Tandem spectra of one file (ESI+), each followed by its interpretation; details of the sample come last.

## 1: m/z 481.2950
strong (>30%): 481.2949 [precursor] 139.0754 [C8H11O2+] 123.0807 [C8H11O+] 421.2751 [C28H37O3+ loss of C2H4O2] 463.2848 [C30H39O4+ loss of H2O]
medium (5-30%): 111.0805 [C7H11O+] 439.2847 [C28H39O4+ loss of C2H2O] 189.1281 [C13H17O+] 445.2746 [C30H37O3+ loss of 2 H2O] 147.1170 [C11H15+] 241.1588 [C17H21O+] 165.0905 [C10H13O2+] 369.2069 [C23H29O4+] 223.1323 [C13H19O3+]
Identity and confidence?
Composition C30H41O5+; not identified further. Confidence 1.00. Observed at 6.5 min.

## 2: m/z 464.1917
strong (>30%): 149.0597 [C9H9O2+] 149.0234 [C8H5O3+]
medium (5-30%): 193.0860 [C11H13O3+] 89.0602 [C4H9O2+] 105.0338 [C7H5O+]
Annotation?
Likely formula C23H26O9 ([M+NH4]+, ion C23H30NO9+). Class: Benzene and substituted derivatives. Confidence 0.99. Observed at 7.2 min.
Structure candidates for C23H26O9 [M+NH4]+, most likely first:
- O=C(OCCOCCOC(=O)c1ccccc1C(=O)OCCOCCO)c1ccccc1 (in silico): 0.23
- other: 0.77

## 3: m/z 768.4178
strong (>30%): 485.3263 [C30H45O5+] 467.3157 [C30H43O4+] 189.1274 [C13H17O+] 449.3059 [C30H41O3+] 147.1168 [C11H15+]
medium (5-30%): 127.1119 [C8H15O+] 399.2512 145.1011 [C11H13+] 341.2110 [C22H29O3+] 109.1014 [C8H13+] 191.1425 [C13H19O+] 125.0963 [C8H13O+] 215.1435 [C15H19O+] 171.1168 [C13H15+]
Annotation?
Likely formula C39H58O14 ([M+NH4]+, ion C39H62NO14+). Confidence 0.96. Observed at 6.2 min.

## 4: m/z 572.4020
strong (>30%): 131.0703 [C6H11O3+]
medium (5-30%): 117.0913 [C6H13O2+] 103.0757 [C5H11O2+] 189.1130 [C9H17O4+] 97.1017 [C7H13+] 83.0862 [C6H11+]
weak (<5%): 175.1331 [C9H19O3+] 95.0861 [C7H11+] 81.0706 [C6H9+] 93.0706 [C7H9+]
What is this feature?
Likely formula C27H54O11 ([M+NH4]+, ion C27H58NO11+). Confidence 0.95. Observed at 7.1 min.
Structure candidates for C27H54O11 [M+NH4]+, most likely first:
- CC(O)COC(C)COC(C)COC(C)COC(C)COC(C)COC(C)COC(C)COC(C)C(=O)O (in silico): 0.12
- CC(O)COC(C)COC(C)COC(C)COC(C)COC(C)COC(C)COC(C)COCCC(=O)O: 0.05
- CC(O)COC(C)COC(C)COC(C)C(=O)OC(C)COC(C)COC(C)COC(C)COC(C)CO: 0.05
- other: 0.78

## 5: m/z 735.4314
strong (>30%): 111.0808 [C7H11O+] 481.2949 [C30H41O5+] 139.0755 [C8H11O2+] 189.1272 [C13H17O+]
medium (5-30%): 463.2839 661.3563 [C36H53O11+ loss of C4H10O] 369.2063 [C23H29O4+] 165.0912 [C10H13O2+] 387.2170 [C23H31O5+] 421.2749 [C28H37O3+] 123.0809 [C8H11O+] 499.3030 323.2007 [C22H27O2+] 439.2845 [C28H39O4+]
Identity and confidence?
Likely formula C40H62O12 ([M+H]+, ion C40H63O12+). Class: Steroids and steroid derivatives. Confidence 0.96. Observed at 6.5 min.

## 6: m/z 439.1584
strong (>30%): 131.0703 [C6H11O3+] 439.1574 [precursor] 271.0422 [C9H12NaO8+] 59.0499 [C3H7O+]
medium (5-30%): 395.1669 [C18H28NaO8+ loss of CO2] 227.0522 [C8H12NaO6+] 191.1041 [C10H16NaO2+] 103.0757 [C5H11O2+] 117.0911 [C6H13O2+] 353.1545 421.3447 289.0527 [C9H14NaO9+] 167.0313 [C6H8NaO4+]
weak (<5%): 185.0419 [C6H10NaO5+]
Annotation?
Likely formula C19H28O10 ([M+Na]+, ion C19H28NaO10+). Confidence 0.96. Observed at 6.3 min.

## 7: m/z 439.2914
strong (>30%): 131.0704 [C6H11O3+] 59.0499 [C3H7O+]
medium (5-30%): 103.0758 [C5H11O2+] 421.3450 271.0435 338.0319 109.1014 [C8H13+]
weak (<5%): 95.0860 [C7H11+]
What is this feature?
Likely formula C21H42O9 ([M+H]+, ion C21H43O9+). Class: Organooxygen compounds. Confidence 0.96. Observed at 6.3 min.
Structure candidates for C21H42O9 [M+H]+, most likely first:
- CC(O)COC(C)COC(C)COC(C)COC(C)COC(C)COC(C)C(=O)O (in silico): 0.17
- CC(O)COC(C)COC(C)COC(C)COC(C)COC(C)COCCC(=O)O: 0.08
- other: 0.75

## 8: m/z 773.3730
strong (>30%): 773.3708 [precursor] 729.3813 [C38H58NaO12+ loss of CO2]
medium (5-30%): 525.3192 [C30H46NaO6+]
weak (<5%): 687.3693 393.1526 [C18H26NaO8+] 271.0426 [C9H12NaO8+] 437.1436
Which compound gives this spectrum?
Likely formula C39H58O14 ([M+Na]+, ion C39H58NaO14+). Confidence 0.95. Observed at 6.1 min.

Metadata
Sample origin: Phormium tenax
Mass spectrometer: Orbitrap Fusion
Study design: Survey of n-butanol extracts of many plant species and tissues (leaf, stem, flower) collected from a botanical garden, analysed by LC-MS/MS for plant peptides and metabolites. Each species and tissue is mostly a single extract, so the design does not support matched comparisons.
Setting: botanical garden, adult live plants
Material: leaf
Study: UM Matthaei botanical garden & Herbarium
Tags: Plant peptides
MassIVE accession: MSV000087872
